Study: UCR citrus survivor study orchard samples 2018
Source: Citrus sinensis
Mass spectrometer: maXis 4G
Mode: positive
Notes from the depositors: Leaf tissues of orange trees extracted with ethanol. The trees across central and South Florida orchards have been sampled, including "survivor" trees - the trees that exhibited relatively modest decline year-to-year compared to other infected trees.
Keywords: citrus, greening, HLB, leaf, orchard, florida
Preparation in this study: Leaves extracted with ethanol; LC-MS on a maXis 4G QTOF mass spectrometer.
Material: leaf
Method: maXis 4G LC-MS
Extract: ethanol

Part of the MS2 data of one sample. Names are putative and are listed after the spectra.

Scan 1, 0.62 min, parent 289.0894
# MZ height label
1 127.036 8 C4H8NaO3+
2 185.042 9 C6H10NaO5+
3 200.085 3
4 202.087 3
5 203.053 22 C6H12NaO6+
6 204.057 2
7 229.086 3
8 230.116 3
9 251.067 5
10 289.090 100 precursor
Scan 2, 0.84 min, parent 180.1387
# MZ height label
1 121.063 9
2 122.069 10
3 129.978 8
4 134.097 77 C9H12N+
5 141.024 7
6 147.040 8
7 157.018 7
8 163.085 11
9 169.046 7
10 180.138 100 precursor
Scan 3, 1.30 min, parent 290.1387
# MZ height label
1 144.081 12 C10H10N+
2 172.075 20 C11H10NO+
3 200.071 14 C12H10NO2+
4 202.086 40 C12H12NO2+
5 216.102 8 C13H14NO2+
6 230.118 56 C14H16NO2+
7 231.121 9
8 244.136 6
9 272.130 18
10 290.139 100 precursor
Scan 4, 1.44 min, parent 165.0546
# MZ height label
1 94.041 5
2 109.065 16 C7H9O+
3 119.053 3
4 120.059 3
5 121.030 5
6 123.046 5
7 137.060 54 C8H9O2+
8 147.043 5 C9H7O2+
9 149.061 4
10 165.055 100 precursor
Scan 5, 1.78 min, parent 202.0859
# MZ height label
1 115.055 3 C9H7+
2 143.072 4 C10H9N+•
3 144.081 35 C10H10N+
4 145.083 3
5 145.103 2
6 172.075 33 C11H10NO+
7 173.080 4
8 174.093 2
9 186.055 2 C11H8NO2+
10 202.087 100 precursor

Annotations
1 (289.0894): C10H18NaO8+; most likely C10H18O8 as [M+Na]+. No structure assigned. Estimated probability 0.97.
Possible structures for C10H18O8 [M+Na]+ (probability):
- 0.50 CC(C)(OC1OC(CO)C(O)C(O)C1O)C(=O)O
- 0.50 not listed
2 (180.1387): The ion is C11H18NO+.
3 (290.1387): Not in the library, but it fragments like Dubinidine (COc1c2c(nc3ccccc13)OC(C(C)(O)CO)C2) offset by +14.0157 = +CH2. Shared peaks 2, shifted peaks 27. Formula C16H19NO4, [M+H]+. Probably one more CH2 (methylated form or homolog); the site is not known. The link is tentative.
4 (165.0546): The ion is C9H9O3+. Estimated probability 1.00.
5 (202.0859): The ion is C12H12NO2+.
